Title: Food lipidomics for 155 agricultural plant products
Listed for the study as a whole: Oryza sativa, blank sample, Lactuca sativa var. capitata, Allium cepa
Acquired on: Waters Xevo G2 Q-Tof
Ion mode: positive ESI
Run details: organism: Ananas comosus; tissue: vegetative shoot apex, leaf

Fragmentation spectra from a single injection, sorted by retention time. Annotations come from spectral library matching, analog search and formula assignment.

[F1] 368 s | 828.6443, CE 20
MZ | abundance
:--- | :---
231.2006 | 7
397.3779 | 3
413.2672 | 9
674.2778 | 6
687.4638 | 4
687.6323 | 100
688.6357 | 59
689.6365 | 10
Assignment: Fragments are those of a phosphatidylethanolamine. Mass fits PE 42:2, C47H90NO8P, as [M+H]+.
Peaks: m/z 688.6357 C41H87NO4P+ (C6H4O4 lost); m/z 687.6323 C45H83O4+ (C2H8NO4P lost)

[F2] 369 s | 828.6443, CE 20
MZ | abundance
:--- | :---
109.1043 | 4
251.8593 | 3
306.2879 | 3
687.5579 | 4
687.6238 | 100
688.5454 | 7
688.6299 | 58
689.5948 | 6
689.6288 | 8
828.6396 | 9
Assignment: PE 42:2, C47H90NO8P, [M+H]+; phosphatidylethanolamine by its class-specific fragments.

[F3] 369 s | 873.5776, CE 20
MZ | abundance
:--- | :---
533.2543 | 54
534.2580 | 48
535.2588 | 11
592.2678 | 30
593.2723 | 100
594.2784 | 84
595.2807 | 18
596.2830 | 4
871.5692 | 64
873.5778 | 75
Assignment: No confident match or formula.

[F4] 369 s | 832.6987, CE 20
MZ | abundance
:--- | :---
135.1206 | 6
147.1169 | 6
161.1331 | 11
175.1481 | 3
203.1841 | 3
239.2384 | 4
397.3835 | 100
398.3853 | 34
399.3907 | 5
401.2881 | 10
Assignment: [M+NH4]+ of Sitoindoside I (C51H90O7); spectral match. CCCCCCCCCCCCCCCC(=O)OCC1OC(OC2CCC3(C)C(=CCC4C3CCC3(C)C(C(C)CCC(CC)C(C)C)CCC43)C2)C(O)C(O)C1O The spectrum does not place double bonds or branches. Belongs to Lipids and lipid-like molecules / Steroids and steroid derivatives.
Peaks: m/z 401.2881 C22H41O6+; m/z 397.3835 C29H49+; m/z 239.2384 C16H31O+; m/z 175.1481 C13H19+; m/z 161.1331 C12H17+; m/z 147.1169 C11H15+

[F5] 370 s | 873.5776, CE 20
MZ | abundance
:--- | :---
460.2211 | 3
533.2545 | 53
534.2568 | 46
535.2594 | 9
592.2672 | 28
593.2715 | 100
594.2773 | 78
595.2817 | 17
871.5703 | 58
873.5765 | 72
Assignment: Unassigned.

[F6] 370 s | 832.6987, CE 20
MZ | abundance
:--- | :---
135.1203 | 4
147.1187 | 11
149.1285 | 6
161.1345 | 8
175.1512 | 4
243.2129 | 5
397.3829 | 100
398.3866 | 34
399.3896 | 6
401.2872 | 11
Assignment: Putatively Sitoindoside I (C51H90O7, [M+NH4]+): CCCCCCCCCCCCCCCC(=O)OCC1OC(OC2CCC3(C)C(=CCC4C3CCC3(C)C(C(C)CCC(CC)C(C)C)CCC43)C2)C(O)C(O)C1O The spectrum does not place double bonds or branches.
Peaks: m/z 401.2872 C22H41O6+; m/z 397.3829 C29H49+

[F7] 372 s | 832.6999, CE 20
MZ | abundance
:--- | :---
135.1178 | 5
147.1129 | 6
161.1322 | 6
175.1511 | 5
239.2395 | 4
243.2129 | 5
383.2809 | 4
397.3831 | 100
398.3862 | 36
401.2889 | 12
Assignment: Putatively Sitoindoside I (C51H90O7, [M+NH4]+): CCCCCCCCCCCCCCCC(=O)OCC1OC(OC2CCC3(C)C(=CCC4C3CCC3(C)C(C(C)CCC(CC)C(C)C)CCC43)C2)C(O)C(O)C1O The spectrum does not place double bonds or branches. Class: Lipids and lipid-like molecules > Steroids and steroid derivatives.
Peaks: m/z 401.2889 C22H41O6+; m/z 397.3831 C29H49+; m/z 383.2809 C22H39O5+; m/z 161.1322 C12H17+; m/z 135.1178 C10H15+

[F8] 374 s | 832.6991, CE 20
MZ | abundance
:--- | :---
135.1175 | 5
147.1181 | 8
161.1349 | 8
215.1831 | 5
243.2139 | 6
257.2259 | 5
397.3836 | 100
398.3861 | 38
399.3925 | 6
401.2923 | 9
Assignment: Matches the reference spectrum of Sitoindoside I. Formula C51H90O7, ion [M+NH4]+, structure CCCCCCCCCCCCCCCC(=O)OCC1OC(OC2CCC3(C)C(=CCC4C3CCC3(C)C(C(C)CCC(CC)C(C)C)CCC43)C2)C(O)C(O)C1O. Chain isomers are possible.
Peaks: m/z 397.3836 C29H49+; m/z 257.2259 C19H29+; m/z 135.1175 C10H15+

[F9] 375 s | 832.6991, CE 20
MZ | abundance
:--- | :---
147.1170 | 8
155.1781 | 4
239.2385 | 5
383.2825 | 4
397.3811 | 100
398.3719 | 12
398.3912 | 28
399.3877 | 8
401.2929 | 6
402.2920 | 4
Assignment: C51H90O7, [M+NH4]+: Sitoindoside I or an isomer (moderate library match). OC1C(O)C(COC(=O)CCCCCCCCCCCCCCC)OC(OC2CCC3(C)C(=CCC4C3CCC3(C)C(C(C)CCC(CC)C(C)C)CCC43)C2)C1O Chain isomers are possible.
Peaks: m/z 398.3912 C29H50+•; m/z 397.3811 C29H49+; m/z 239.2385 C16H31O+; m/z 147.1170 C11H15+

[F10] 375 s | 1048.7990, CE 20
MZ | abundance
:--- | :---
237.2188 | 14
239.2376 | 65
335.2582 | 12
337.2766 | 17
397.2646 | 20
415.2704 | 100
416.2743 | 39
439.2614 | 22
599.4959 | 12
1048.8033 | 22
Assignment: Ion formula C61H110NO12+; adduct and structure open. Likely class: Organooxygen compounds. Confidence 0.93.
Peaks: m/z 1048.8033 precursor; m/z 439.2614 C31H35O2+; m/z 415.2704 C22H39O7+; m/z 337.2766 C24H35N+•; m/z 335.2582 C21H35O3+; m/z 239.2376 C16H31O+

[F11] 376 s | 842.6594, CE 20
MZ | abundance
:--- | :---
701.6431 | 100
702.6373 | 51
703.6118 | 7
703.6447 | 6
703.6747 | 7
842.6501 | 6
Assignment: Fragments are those of a phosphatidylethanolamine. Mass fits PE 43:2, C48H92NO8P, as [M+H]+. Only the total of carbons and double bonds is known.
Peaks: m/z 702.6373 C45H84NO4+ (C3H9O4P lost); m/z 701.6431 C46H85O4+ (C2H8NO4P lost)

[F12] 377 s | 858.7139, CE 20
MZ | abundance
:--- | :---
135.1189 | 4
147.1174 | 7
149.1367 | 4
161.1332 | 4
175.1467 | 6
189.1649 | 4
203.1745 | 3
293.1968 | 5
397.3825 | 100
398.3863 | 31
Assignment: Sitoindoside II, CCCCCCCCC=CCCCCCCCC(=O)OCC1OC(OC2CCC3(C)C(=CCC4C3CCC3(C)C(C(C)CCC(CC)C(C)C)CCC43)C2)C(O)C(O)C1O or a close isomer (C53H92O7, [M+NH4]+). Confidence 0.96.
Peaks: m/z 397.3825 C29H49+; m/z 293.1968 C14H29O6+; m/z 161.1332 C12H17+; m/z 147.1174 C11H15+
Possible structures for C53H92O7 [M+NH4]+ (probability): Sitoindoside II, CCCCCCCCC=CCCCCCCCC(=O)OCC1OC(OC2CCC3(C)C(=CCC4C3CCC3(C)C(C(C)CCC(CC)C(C)C)CCC43)C2)C(O)C(O)C1O: 40%; not listed: 60%

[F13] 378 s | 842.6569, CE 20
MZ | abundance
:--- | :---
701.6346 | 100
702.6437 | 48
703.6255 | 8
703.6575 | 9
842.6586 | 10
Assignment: Ion formula C48H93NO8P+; adduct and structure open. Likely class: Glycerophospholipids. Confidence 0.99.
Peaks: m/z 842.6586 precursor; m/z 703.6575 C46H87O4+ (C2H6NO4P lost); m/z 703.6255 C45H83O5+ (C3H10NO3P lost)

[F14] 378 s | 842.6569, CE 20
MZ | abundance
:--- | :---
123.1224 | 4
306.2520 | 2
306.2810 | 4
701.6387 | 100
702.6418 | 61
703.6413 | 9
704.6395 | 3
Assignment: PE 43:2, C48H92NO8P, [M+H]+; phosphatidylethanolamine by its class-specific fragments. Only the total of carbons and double bonds is known.
Peaks: m/z 702.6418 C45H84NO4+ (C3H9O4P lost); m/z 306.2810 C20H36NO+

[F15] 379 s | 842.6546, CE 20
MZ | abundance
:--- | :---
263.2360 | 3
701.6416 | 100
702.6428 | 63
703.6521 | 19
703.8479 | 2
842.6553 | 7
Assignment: Likely formula C48H92NO8P ([M+H]+, ion C48H93NO8P+). Likely class: Glycerophospholipids. Confidence 0.98.
Peaks: m/z 842.6553 precursor; m/z 702.6428 C45H84NO4+ (C3H9O4P lost); m/z 701.6416 C46H85O4+ (C2H8NO4P lost)

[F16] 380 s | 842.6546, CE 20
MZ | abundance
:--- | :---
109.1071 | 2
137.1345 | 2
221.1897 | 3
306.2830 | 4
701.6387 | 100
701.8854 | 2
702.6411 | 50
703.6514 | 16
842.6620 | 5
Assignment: Likely formula C48H92NO8P ([M+H]+, ion C48H93NO8P+). Confidence 0.97.
Peaks: m/z 842.6620 precursor; m/z 702.6411 C45H84NO4+ (C3H9O4P lost)

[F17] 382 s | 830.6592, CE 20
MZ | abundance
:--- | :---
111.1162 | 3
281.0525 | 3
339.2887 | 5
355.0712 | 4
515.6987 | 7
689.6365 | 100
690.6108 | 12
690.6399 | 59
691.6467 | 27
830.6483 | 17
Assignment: Likely formula C47H92NO8P ([M+H]+, ion C47H93NO8P+). Likely class: Glycerophospholipids. Confidence 0.96.
Peaks: m/z 690.6399 C44H84NO4+ (C3H9O4P lost); m/z 339.2887 C21H39O3+

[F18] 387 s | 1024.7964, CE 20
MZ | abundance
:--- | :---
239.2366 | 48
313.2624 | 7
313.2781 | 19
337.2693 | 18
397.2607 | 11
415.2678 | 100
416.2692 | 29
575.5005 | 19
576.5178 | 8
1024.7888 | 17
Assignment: Likely formula C59H106O12 ([M+NH4]+, ion C59H110NO12+). Likely class: Organooxygen compounds. Confidence 0.94.
Peaks: m/z 576.5178 C33H70NO6+; m/z 575.5005 C37H67O4+; m/z 415.2678 C22H39O7+; m/z 313.2781 C22H35N+•; m/z 239.2366 C16H31O+
Possible structures for C59H106O12 [M+NH4]+ (probability): CCCCCC=CCC=CCCCCCCCC(=O)OCC(COC1OC(C(=O)O)C(O)C(O)C1OC(=O)CCCCCCCCCCCCCCC)OC(=O)CCCCCCCCCCCCCCC: 30%; not listed: 70%

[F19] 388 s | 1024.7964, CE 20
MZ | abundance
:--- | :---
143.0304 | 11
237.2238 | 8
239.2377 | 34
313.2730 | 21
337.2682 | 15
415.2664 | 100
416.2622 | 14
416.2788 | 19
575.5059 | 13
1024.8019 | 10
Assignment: Likely formula C59H106O12 ([M+NH4]+, ion C59H110NO12+). Likely class: Organooxygen compounds. Confidence 0.94.
Peaks: m/z 1024.8019 precursor; m/z 575.5059 C37H67O4+; m/z 416.2788 C25H38NO4+; m/z 416.2622 C21H38NO7+; m/z 415.2664 C22H39O7+; m/z 313.2730 C19H37O3+; m/z 239.2377 C16H31O+
Possible structures for C59H106O12 [M+NH4]+ (probability): CCCCCC=CCC=CCCCCCCCC(=O)OCC(COC1OC(C(=O)O)C(O)C(O)C1OC(=O)CCCCCCCCCCCCCCC)OC(=O)CCCCCCCCCCCCCCC: 50%; CCCCCC=CCC=CCCCCCCCC(=O)OC(COC(=O)CCCCCCCCCCCCCCC)COC1OC(C(=O)O)C(O)C(O)C1OC(=O)CCCCCCCCCCCCCCC (in silico): 3%; not listed: 47%

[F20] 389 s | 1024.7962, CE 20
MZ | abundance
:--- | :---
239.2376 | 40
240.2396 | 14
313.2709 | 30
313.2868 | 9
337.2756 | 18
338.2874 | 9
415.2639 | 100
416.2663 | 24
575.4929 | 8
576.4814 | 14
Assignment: Likely formula C59H106O12 ([M+NH4]+, ion C59H110NO12+). Likely class: Organooxygen compounds. Confidence 0.92.
Peaks: m/z 576.4814 C32H66NO7+; m/z 415.2639 C29H35O2+; m/z 337.2756 C21H37O3+; m/z 313.2868 C23H37+; m/z 239.2376 C16H31O+
Possible structures for C59H106O12 [M+NH4]+ (probability): CCCCCC=CCC=CCCCCCCCC(=O)OCC(COC1OC(C(=O)O)C(O)C(O)C1OC(=O)CCCCCCCCCCCCCCC)OC(=O)CCCCCCCCCCCCCCC: 44%; not listed: 56%

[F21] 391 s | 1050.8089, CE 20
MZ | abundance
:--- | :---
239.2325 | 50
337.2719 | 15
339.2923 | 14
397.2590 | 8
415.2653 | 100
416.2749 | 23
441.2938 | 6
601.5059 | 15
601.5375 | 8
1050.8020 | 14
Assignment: Unknown.

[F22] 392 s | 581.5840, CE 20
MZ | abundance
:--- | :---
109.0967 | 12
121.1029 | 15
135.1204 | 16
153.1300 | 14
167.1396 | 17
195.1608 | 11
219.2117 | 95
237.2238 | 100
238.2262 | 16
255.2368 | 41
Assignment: Not annotated.

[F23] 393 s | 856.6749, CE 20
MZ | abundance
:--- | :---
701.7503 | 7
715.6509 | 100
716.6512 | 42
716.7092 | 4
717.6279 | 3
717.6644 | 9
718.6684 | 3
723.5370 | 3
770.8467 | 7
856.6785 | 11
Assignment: Ion formula C49H95NO8P+; adduct and structure open. Likely class: Glycerophospholipids. Confidence 0.99.

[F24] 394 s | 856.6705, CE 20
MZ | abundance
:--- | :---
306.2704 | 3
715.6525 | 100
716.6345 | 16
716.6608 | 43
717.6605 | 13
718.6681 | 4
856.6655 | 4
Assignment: Likely formula C49H94NO8P ([M+H]+, ion C49H95NO8P+). Likely class: Glycerophospholipids. Confidence 0.98.
Peaks: m/z 716.6345 C42H87NO5P+ (C7H8O3 lost)

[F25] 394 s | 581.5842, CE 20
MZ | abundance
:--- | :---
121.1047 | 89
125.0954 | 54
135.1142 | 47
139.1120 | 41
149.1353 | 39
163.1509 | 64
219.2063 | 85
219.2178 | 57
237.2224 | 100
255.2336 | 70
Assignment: No annotation.

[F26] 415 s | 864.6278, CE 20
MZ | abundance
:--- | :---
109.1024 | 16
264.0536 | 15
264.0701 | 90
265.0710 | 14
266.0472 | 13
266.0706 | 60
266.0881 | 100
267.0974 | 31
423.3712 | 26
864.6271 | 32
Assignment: Not annotated.

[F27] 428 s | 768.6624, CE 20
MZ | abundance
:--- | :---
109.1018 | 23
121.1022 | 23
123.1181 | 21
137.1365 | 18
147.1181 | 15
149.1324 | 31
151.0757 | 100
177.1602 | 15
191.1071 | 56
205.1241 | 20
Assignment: Likely formula C53H82O2 ([M+NH4]+, ion C53H86NO2+). Likely class: Prenol lipids. Confidence 0.90.
Peaks: m/z 191.1071 C12H15O2+; m/z 151.0757 C9H11O2+; m/z 149.1324 C11H17+; m/z 121.1022 C9H13+; m/z 109.1018 C8H13+
Possible structures for C53H82O2 [M+NH4]+ (probability): plastochromanol 8, CC(C)=CCCC(C)=CCCC(C)=CCCC(C)=CCCC(C)=CCCC(C)=CCCC(C)=CCCC(C)=CCCC1(C)CCc2cc(O)c(C)c(C)c2O1: 18%; plastoquinol-9, CC(C)=CCCC(C)=CCCC(C)=CCCC(C)=CCCC(C)=CCCC(C)=CCCC(C)=CCCC(C)=CCCC(C)=CCc1cc(O)c(C)c(C)c1O: 12%; not listed: 70%

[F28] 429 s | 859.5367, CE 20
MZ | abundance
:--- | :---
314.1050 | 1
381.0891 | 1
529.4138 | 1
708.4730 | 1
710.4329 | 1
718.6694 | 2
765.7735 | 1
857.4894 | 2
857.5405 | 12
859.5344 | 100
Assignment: Not annotated.

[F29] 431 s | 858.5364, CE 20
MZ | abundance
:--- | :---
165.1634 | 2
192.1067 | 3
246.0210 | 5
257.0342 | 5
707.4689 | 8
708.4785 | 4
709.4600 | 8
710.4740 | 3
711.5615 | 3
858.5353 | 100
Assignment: No confident match or formula.

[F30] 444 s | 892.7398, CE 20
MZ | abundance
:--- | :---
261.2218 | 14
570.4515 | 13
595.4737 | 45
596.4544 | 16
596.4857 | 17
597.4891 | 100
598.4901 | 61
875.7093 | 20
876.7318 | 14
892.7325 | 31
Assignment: Lipid: TG 54:8 (C57H94O6, [M+NH4]+).
Peaks: m/z 892.7325 precursor; m/z 875.7093 C57H95O6+ (NH3 lost); m/z 597.4891 C39H65O4+; m/z 596.4857 C35H66NO6+; m/z 595.4737 C39H63O4+; m/z 570.4515 C36H60NO4+; m/z 261.2218 C18H29O+
